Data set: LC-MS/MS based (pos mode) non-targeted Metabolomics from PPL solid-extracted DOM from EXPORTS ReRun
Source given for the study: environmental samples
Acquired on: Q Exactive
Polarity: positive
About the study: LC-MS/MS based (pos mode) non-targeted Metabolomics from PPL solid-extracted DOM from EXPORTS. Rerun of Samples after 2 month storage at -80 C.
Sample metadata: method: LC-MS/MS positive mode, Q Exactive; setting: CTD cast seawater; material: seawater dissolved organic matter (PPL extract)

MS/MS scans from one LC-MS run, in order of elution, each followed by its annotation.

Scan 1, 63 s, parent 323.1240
strong (>30%): 74.097 [C4H12N+] 305.113 [C15H17N2O5+ (loss of H2O)] 323.124 [C15H19N2O6+ precursor]
medium (5-30%): 57.071 [C4H9+] 70.066 [C4H8N+] 111.044 [C6H7O2+] 140.070 [C7H10NO2+] 159.080 [C11H11O+] 218.102 [C9H16NO5+] 259.105 [C11H17NO6+•] 277.083 [C13H13N2O5+ (loss of C2H6O)] 277.118 [C14H17N2O4+ (loss of CH2O2)] 287.102 305.078 305.149
weak (<5%): 96.880 138.102
Call: Ion formula C15H19N2O6+; adduct and structure open. Estimated probability 0.96.

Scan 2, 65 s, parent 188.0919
strong (>30%): 60.045 [C2H6NO+] 84.045 [C4H6NO+] 126.055 [C6H8NO2+ (loss of C2H6O2)] 128.071 [C6H10NO2+ (loss of C2H4O2)] 146.082 [C6H12NO3+ (loss of C2H2O)] 160.097 [C7H14NO3+ (loss of CO)] 188.091 [C8H14NO4+ precursor]
medium (5-30%): 56.050 [C3H6N+] 57.034 [C3H5O+] 69.034 [C4H5O+] 70.029 [C3H4NO+] 74.061 [C3H8NO+] 82.066 [C5H8N+] 83.050 [C5H7O+] 85.029 [C4H5O2+] 86.060 [C4H8NO+] 87.044 [C4H7O2+] 96.045 [C5H6NO+ (loss of C3H8O3)] 97.029 [C5H5O2+ (loss of C3H9NO2)] 100.076 [C5H10NO+ (loss of C3H4O3)] 110.060 [C6H8NO+ (loss of C2H6O3)] 111.044 [C6H7O2+ (loss of C2H7NO2)] 114.056 [C5H8NO2+ (loss of C3H6O2)] 114.092 [C6H12NO+ (loss of C2H2O3)] 129.055 [C6H9O3+ (loss of C2H5NO)] 156.114 167.055 170.081 [C8H12NO3+ (loss of H2O)]
Call: Ion formula C8H14NO4+; adduct and structure open. Likely class: Organooxygen compounds. Estimated probability 1.00.

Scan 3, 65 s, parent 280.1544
strong (>30%): 280.154 [C15H22NO4+ precursor]
medium (5-30%): 182.118 [C10H16NO2+ (loss of C5H6O2)]
weak (<5%): 74.097 [C4H12N+] 74.992 134.096 [C9H12N+] 135.104 [C9H13N+•] 164.070 176.108 [C11H14NO+] 190.086 [C11H12NO2+ (loss of C4H10O2)] 194.116 206.117 210.824 216.102 [C13H14NO2+ (loss of C2H8O2)] 220.133 [C13H18NO2+ (loss of C2H4O2)] 220.855 234.113 [C13H16NO3+ (loss of C2H6O)] 234.148 262.073 262.107 262.144 [C15H20NO3+ (loss of H2O)] 263.103
Call: Ion formula C15H22NO4+; adduct and structure open. Estimated probability 0.99.

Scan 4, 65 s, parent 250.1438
strong (>30%): 250.144 [C14H20NO3+ precursor]
medium (5-30%): 138.055 [C7H8NO2+]
weak (<5%): 52.064 61.016 74.061 [C3H8NO+] 84.045 [C4H6NO+] 85.029 [C4H5O2+] 96.045 [C5H6NO+] 98.061 [C5H8NO+] 111.044 [C6H7O2+] 113.060 [C6H9O2+] 126.055 [C6H8NO2+] 140.071 [C7H10NO2+] 162.092 [C10H12NO+ (loss of C4H8O2)] 176.071 [C10H10NO2+ (loss of C4H10O)] 190.123 [C12H16NO+ (loss of C2H4O2)] 196.897 204.103 [C12H14NO2+ (loss of C2H6O)] 204.138 [C13H18NO+ (loss of CH2O2)] 206.118 [C12H16NO2+ (loss of C2H4O)] 218.101 220.760 220.783 232.097 232.134 [C14H18NO2+ (loss of H2O)]
Call: Ion formula C14H20NO3+; adduct and structure open. Estimated probability 0.95.

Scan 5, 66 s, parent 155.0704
strong (>30%): 81.070 [C6H9+ (loss of C2H2O3)] 109.065 [C7H9O+ (loss of CH2O2)]
medium (5-30%): 79.055 [C6H7+ (loss of C2H4O3)] 85.065 [C5H9O+ (loss of C3H2O2)] 93.070 [C7H9+ (loss of CH2O3)] 95.050 [C6H7O+ (loss of C2H4O2)] 98.985 113.964 137.060 [C8H9O2+ (loss of H2O)] 137.071 155.070 [C8H11O3+ precursor]
weak (<5%): 67.055 [C5H7+ (loss of C3H4O3)] 72.938 107.061 127.076 131.974
Call: Ion formula C8H11O3+; adduct and structure open. Estimated probability 0.99.

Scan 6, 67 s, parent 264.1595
strong (>30%): 264.159 [C15H22NO3+ precursor]
medium (5-30%): 144.066 [C6H10NO3+] 196.097 [C10H14NO3+ (loss of C5H8)]
weak (<5%): 55.055 [C4H7+] 60.045 [C2H6NO+] 80.050 [C5H6N+] 83.050 [C5H7O+] 84.045 [C4H6NO+] 85.029 [C4H5O2+] 86.061 [C4H8NO+] 95.050 [C6H7O+] 104.071 [C4H10NO2+] 110.060 [C6H8NO+] 111.044 [C6H7O2+] 126.055 [C6H8NO2+] 128.071 [C6H10NO2+] 178.087 [C10H12NO2+ (loss of C5H10O)] 180.138 [C11H18NO+ (loss of C4H4O2)] 181.146 204.101 218.082 218.118 [C13H16NO2+ (loss of C2H6O)] 246.113 246.150 [C15H20NO2+ (loss of H2O)] 247.108 247.140
Call: Ion formula C15H22NO3+; adduct and structure open. Estimated probability 0.95.

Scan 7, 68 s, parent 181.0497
strong (>30%): 79.055 [C6H7+] 91.055 [C7H7+ (loss of C2H2O4)] 107.050 [C7H7O+ (loss of C2H2O3)] 135.044 [C8H7O2+ (loss of CH2O2)] 145.029 [C9H5O2+ (loss of 2 H2O)] 181.049 [C9H9O4+ precursor]
medium (5-30%): 67.055 [C5H7+] 81.071 [C6H9+ (loss of C3O4)] 93.070 [C7H9+ (loss of C2O4)] 95.050 [C6H7O+ (loss of C3H2O3)] 97.065 [C6H9O+ (loss of C3O3)] 101.025 109.065 [C7H9O+ (loss of C2O3)] 117.034 [C8H5O+ (loss of CH2O2 + H2O)] 119.036 119.049 [C8H7O+ (loss of CH2O3)] 125.060 [C7H9O2+ (loss of C2O2)] 153.054 153.069 157.949 163.038
weak (<5%): 83.015 89.039 [C7H5+ (loss of C2H4O4)] 107.085 121.101 135.080 137.060 [C8H9O2+ (loss of CO2)] 163.087
Call: Ion formula C9H9O4+; adduct and structure open. Estimated probability 1.00.

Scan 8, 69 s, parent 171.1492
strong (>30%): 72.045 [C3H6NO+ (loss of C6H13N)] 89.071 [C3H9N2O+ (loss of C6H10)] 171.149 [C9H19N2O+ precursor]
medium (5-30%): 55.055 [C4H7+] 83.049 [C5H7O+ (loss of C4H12N2)] 83.086 [C6H11+ (loss of C3H8N2O)] 111.044 112.047 112.076 [C6H10NO+ (loss of C3H9N)] 125.060 129.074 147.946
weak (<5%): 52.024 71.050 81.070 84.045 84.053 97.065 140.070 143.086 148.976 153.054
Call: Likely formula C9H18N2O ([M+H]+, ion C9H19N2O+). Estimated probability 0.94.
Structure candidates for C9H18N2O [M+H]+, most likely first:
  3-Cyclohexyl-1,1-dimethylurea, CN(C)C(=O)NC1CCCCC1, p=43%
  not listed, p=57%

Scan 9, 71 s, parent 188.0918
strong (>30%): 84.045 [C4H6NO+] 111.044 [C6H7O2+ (loss of C2H7NO2)] 128.071 [C6H10NO2+ (loss of C2H4O2)]
medium (5-30%): 60.045 [C2H6NO+] 69.034 [C4H5O+] 82.066 [C5H8N+] 83.050 [C5H7O+] 86.061 [C4H8NO+] 97.029 [C5H5O2+ (loss of C3H9NO2)] 98.061 [C5H8NO+ (loss of C3H6O3)] 110.060 [C6H8NO+ (loss of C2H6O3)] 114.055 [C5H8NO2+ (loss of C3H6O2)] 126.055 [C6H8NO2+ (loss of C2H6O2)] 129.054 [C6H9O3+ (loss of C2H5NO)] 146.081 [C6H12NO3+ (loss of C2H2O)] 152.070 [C8H10NO2+ (loss of 2 H2O)] 160.097 [C7H14NO3+ (loss of CO)] 167.055 170.081 [C8H12NO3+ (loss of H2O)] 188.091 [C8H14NO4+ precursor]
weak (<5%): 56.050 57.034 85.029 96.045 100.076 [C5H10NO+ (loss of C3H4O3)] 112.076 149.044 152.994
Call: Ion formula C8H14NO4+; adduct and structure open. Likely class: Organooxygen compounds. Estimated probability 1.00.

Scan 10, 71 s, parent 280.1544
strong (>30%): 280.155 [C15H22NO4+ precursor]
weak (<5%): 74.097 [C4H12N+] 122.061 [C7H8NO+] 134.097 [C9H12N+] 135.105 [C9H13N+•] 147.091 165.103 178.086 [C10H12NO2+] 182.118 [C10H16NO2+ (loss of C5H6O2)] 192.102 [C11H14NO2+ (loss of C4H8O2)] 206.118 [C12H16NO2+ (loss of C3H6O2)] 216.139 [C14H18NO+ (loss of CH2O2 + H2O)] 220.133 [C13H18NO2+ (loss of C2H4O2)] 222.148 234.149 [C14H20NO2+ (loss of CH2O2)] 235.109 241.112 244.096 262.147 262.179 263.104
Call: Ion formula C15H22NO4+; adduct and structure open. Estimated probability 0.97.

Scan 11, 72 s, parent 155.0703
strong (>30%): 81.070 [C6H9+ (loss of C2H2O3)] 109.065 [C7H9O+ (loss of CH2O2)]
medium (5-30%): 79.055 [C6H7+ (loss of C2H4O3)] 85.065 [C5H9O+ (loss of C3H2O2)] 93.070 [C7H9+ (loss of CH2O3)] 95.050 [C6H7O+ (loss of C2H4O2)] 137.060 [C8H9O2+ (loss of H2O)] 155.070 [C8H11O3+ precursor]
weak (<5%): 67.055 [C5H7+ (loss of C3H4O3)] 72.938 113.964 123.055 127.076 131.974 137.071
Call: Likely formula C8H10O3 ([M+H]+, ion C8H11O3+). Estimated probability 0.75.

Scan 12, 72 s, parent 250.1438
strong (>30%): 250.144 [C14H20NO3+ precursor]
medium (5-30%): 126.055 [C6H8NO2+] 232.097
weak (<5%): 60.045 [C2H6NO+] 69.079 84.045 [C4H6NO+] 97.053 98.061 [C5H8NO+] 99.857 113.060 [C6H9O2+] 113.976 138.055 [C7H8NO2+] 140.071 [C7H10NO2+] 142.087 [C7H12NO2+] 158.081 [C7H12NO3+ (loss of C7H8)] 160.112 [C11H14N+ (loss of C3H6O3)] 176.107 [C11H14NO+ (loss of C3H6O2)] 182.082 [C9H12NO3+ (loss of C5H8)] 190.086 [C11H12NO2+ (loss of C3H8O)] 190.105 190.123 [C12H16NO+ (loss of C2H4O2)] 204.103 [C12H14NO2+ (loss of C2H6O)] 204.139 [C13H18NO+ (loss of CH2O2)] 205.097 206.082 [C11H12NO3+ (loss of C3H8)] 206.117 [C12H16NO2+ (loss of C2H4O)] 211.061 232.134 [C14H18NO2+ (loss of H2O)]
Call: Ion formula C14H20NO3+; adduct and structure open. Estimated probability 0.97.

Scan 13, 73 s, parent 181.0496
strong (>30%): 79.055 [C6H7+] 91.055 [C7H7+ (loss of C2H2O4)] 107.050 [C7H7O+ (loss of C2H2O3)] 135.044 [C8H7O2+ (loss of CH2O2)] 145.029 [C9H5O2+ (loss of 2 H2O)] 181.049 [C9H9O4+ precursor]
medium (5-30%): 81.070 [C6H9+ (loss of C3O4)] 93.070 [C7H9+ (loss of C2O4)] 95.050 [C6H7O+ (loss of C3H2O3)] 97.065 [C6H9O+ (loss of C3O3)] 101.026 109.065 [C7H9O+ (loss of C2O3)] 117.034 [C8H5O+ (loss of CH2O2 + H2O)] 119.037 119.049 [C8H7O+ (loss of CH2O3)] 125.060 [C7H9O2+ (loss of C2O2)] 135.081 153.055 [C8H9O3+ (loss of CO)] 153.069 157.949 163.039 [C9H7O3+ (loss of H2O)] 163.087
weak (<5%): 68.998 [C3HO2+] 83.050 [C5H7O+ (loss of C4H2O3)] 121.065 121.101 137.060 163.124
Call: Ion formula C9H9O4+; adduct and structure open. Estimated probability 1.00.

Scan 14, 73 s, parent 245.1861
strong (>30%): 100.112 [C6H14N+] 245.187 [C12H25N2O3+ precursor]
medium (5-30%): 55.055 [C4H7+] 74.097 [C4H12N+] 83.086 [C6H11+] 117.139 [C6H17N2+] 144.066 [C6H10NO3+] 198.926 203.103 209.165 [C12H21N2O+ (loss of 2 H2O)] 227.175
weak (<5%): 101.060 111.044 128.020 182.154 185.093 210.148 216.937 220.814
Call: Likely formula C12H24N2O3 ([M+H]+, ion C12H25N2O3+). Estimated probability 0.96.
Structure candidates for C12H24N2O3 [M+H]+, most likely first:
  6-(6-aminohexylamino)-6-oxohexanoic acid, NCCCCCCNC(=O)CCCCC(=O)O (in silico), p=19%
  not listed, p=81%

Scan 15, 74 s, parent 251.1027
strong (>30%): 146.060 [C9H8NO+] 233.092 [C12H13N2O3+ (loss of H2O)] 251.103 [C12H15N2O4+ precursor]
medium (5-30%): 88.040 [C3H6NO2+] 161.108 [C10H13N2+ (loss of C2H2O4)] 189.102 [C11H13N2O+ (loss of CH2O3)] 205.099 207.113 [C11H15N2O2+ (loss of CO2)] 215.082 [C12H11N2O2+ (loss of 2 H2O)] 219.112 233.129
weak (<5%): 59.050 [C3H7O+] 107.086 [C8H11+] 119.086 [C9H11+] 119.906 150.092 [C9H12NO+] 167.803 188.070 190.086 [C11H12NO2+ (loss of CH3NO2)] 191.083 [C10H11N2O2+ (loss of C2H4O2)] 201.104 205.135 206.079 209.093 [C10H13N2O3+ (loss of C2H2O)] 223.108 [C11H15N2O3+ (loss of CO)] 233.057 233.066 234.076 [C12H12NO4+ (loss of NH3)]
Call: Ion formula C12H15N2O4+; adduct and structure open. Estimated probability 0.99.

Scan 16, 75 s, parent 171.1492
strong (>30%): 72.045 [C3H6NO+ (loss of C6H13N)] 89.071 [C3H9N2O+ (loss of C6H10)] 171.149 [C9H19N2O+ precursor]
medium (5-30%): 55.055 [C4H7+] 58.066 [C3H8N+] 72.081 [C4H10N+ (loss of C5H9NO)] 83.050 [C5H7O+ (loss of C4H12N2)] 83.086 [C6H11+ (loss of C3H8N2O)] 86.061 [C4H8NO+ (loss of C5H11N)] 111.045 126.091 [C7H12NO+ (loss of C2H7N)] 140.071
weak (<5%): 67.055 69.070 79.055 [C6H7+ (loss of C3H12N2O)] 97.065 99.008 112.047 112.076 121.017 125.059 128.071 129.102 130.017 143.085 147.946 148.977 153.053
Call: Likely formula C9H18N2O ([M+H]+, ion C9H19N2O+). Estimated probability 0.93.
Structure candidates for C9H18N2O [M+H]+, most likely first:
  3-Cyclohexyl-1,1-dimethylurea, CN(C)C(=O)NC1CCCCC1, p=43%
  not listed, p=57%

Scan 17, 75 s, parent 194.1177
strong (>30%): 194.117 [C11H16NO2+ precursor]
medium (5-30%): 121.089 [C8H11N+•] 135.044 [C8H7O2+ (loss of C3H9N)] 147.117 176.107 [C11H14NO+ (loss of H2O)]
weak (<5%): 55.065 58.066 [C3H8N+] 74.097 [C4H12N+] 105.070 [C8H9+ (loss of C3H7NO2)] 110.059 120.081 [C8H10N+ (loss of C3H6O2)] 124.076 [C7H10NO+ (loss of C4H6O)] 148.074 148.111 152.069 162.091 [C10H12NO+ (loss of CH4O)] 163.044 166.049 176.070
Call: Ion formula C11H16NO2+; adduct and structure open. Estimated probability 1.00.

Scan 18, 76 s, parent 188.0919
strong (>30%): 84.045 [C4H6NO+] 126.055 [C6H8NO2+ (loss of C2H6O2)]
medium (5-30%): 86.060 [C4H8NO+] 111.044 [C6H7O2+ (loss of C2H7NO2)] 114.055 [C5H8NO2+ (loss of C3H6O2)] 128.071 [C6H10NO2+ (loss of C2H4O2)] 146.081 [C6H12NO3+ (loss of C2H2O)] 160.097 [C7H14NO3+ (loss of CO)] 188.091 [C8H14NO4+ precursor]
weak (<5%): 56.050 60.045 69.034 83.050 [C5H7O+] 85.029 96.045 [C5H6NO+ (loss of C3H8O3)] 110.060 124.076 156.065 167.055 170.081
Call: Ion formula C8H14NO4+; adduct and structure open. Estimated probability 1.00.

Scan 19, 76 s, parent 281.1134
strong (>30%): 263.102 [C13H15N2O4+ (loss of H2O)] 281.114 [C13H17N2O5+ precursor]
medium (5-30%): 72.081 [C4H10N+] 73.047 95.050 [C6H7O+] 95.086 [C7H11+] 110.060 [C6H8NO+] 117.070 [C9H9+] 136.076 [C8H10NO+] 145.066 [C10H9O+] 147.081 [C10H11O+] 150.091 166.087 [C9H12NO2+] 175.076 [C11H11O2+] 180.066 [C9H10NO3+] 190.086 [C11H12NO2+ (loss of C2H5NO3)] 217.097 [C12H13N2O2+ (loss of CH2O2 + H2O)] 218.081 [C12H12NO3+ (loss of CH5NO2)] 219.114 [C12H15N2O2+ (loss of CH2O3)] 221.092 [C11H13N2O3+ (loss of C2H4O2)] 235.108 [C12H15N2O3+ (loss of CH2O2)] 236.090 237.124 [C12H17N2O3+ (loss of CO2)] 245.092 [C13H13N2O3+ (loss of 2 H2O)] 246.076 263.139 264.085 266.998
Call: Ion formula C13H17N2O5+; adduct and structure open. Estimated probability 0.97.

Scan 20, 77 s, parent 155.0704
strong (>30%): 81.070 [C6H9+ (loss of C2H2O3)] 109.065 [C7H9O+ (loss of CH2O2)]
medium (5-30%): 85.065 [C5H9O+ (loss of C3H2O2)] 93.070 [C7H9+ (loss of CH2O3)] 95.050 [C6H7O+ (loss of C2H4O2)] 113.964 137.060 [C8H9O2+ (loss of H2O)] 155.070 [C8H11O3+ precursor]
weak (<5%): 67.055 [C5H7+ (loss of C3H4O3)] 72.938 79.055 [C6H7+ (loss of C2H4O3)] 91.055 107.061 127.076 131.974 137.071
Call: Likely formula C8H10O3 ([M+H]+, ion C8H11O3+). Estimated probability 0.75.

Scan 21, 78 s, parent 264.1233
strong (>30%): 264.124 [C14H18NO4+ precursor]
medium (5-30%): 160.112 [C11H14N+] 246.113 [C14H16NO3+ (loss of H2O)]
weak (<5%): 66.029 98.060 [C5H8NO+] 110.060 [C6H8NO+] 111.044 [C6H7O2+] 138.055 [C7H8NO2+] 174.092 [C11H12NO+ (loss of C3H6O3)] 175.076 [C11H11O2+ (loss of C3H7NO2)] 176.107 [C11H14NO+ (loss of C3H4O3)] 190.087 [C11H12NO2+ (loss of C3H6O2)] 192.103 [C11H14NO2+ (loss of C3H4O2)] 196.096 [C10H14NO3+ (loss of C4H4O)] 200.107 [C13H14NO+ (loss of CH2O2 + H2O)] 202.123 [C13H16NO+ (loss of CH2O3)] 218.081 [C12H12NO3+ (loss of C2H6O)] 218.117 [C13H16NO2+ (loss of CH2O2)] 218.155 219.113 219.863 220.096 220.134 [C13H18NO2+ (loss of CO2)] 222.112 [C12H16NO3+ (loss of C2H2O)] 228.103 [C14H14NO2+ (loss of 2 H2O)] 246.083 246.146 247.107
Call: Ion formula C14H18NO4+; adduct and structure open. Estimated probability 1.00.

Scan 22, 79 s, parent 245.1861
strong (>30%): 100.113 [C6H14N+] 245.186 [C12H25N2O3+ precursor]
medium (5-30%): 55.055 [C4H7+] 74.097 [C4H12N+] 110.060 [C6H8NO+] 111.044 [C6H7O2+] 128.019 198.925 209.164 216.936 227.175 [C12H23N2O2+ (loss of H2O)]
weak (<5%): 58.066 69.034 82.066 83.086 [C6H11+] 84.081 100.075 110.009 131.084 185.092 199.075 221.941 229.093
Call: Likely formula C12H24N2O3 ([M+H]+, ion C12H25N2O3+). Estimated probability 0.93.
Structure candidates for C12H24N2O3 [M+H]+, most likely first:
  6-(6-aminohexylamino)-6-oxohexanoic acid, NCCCCCCNC(=O)CCCCC(=O)O (in silico), p=19%
  not listed, p=81%
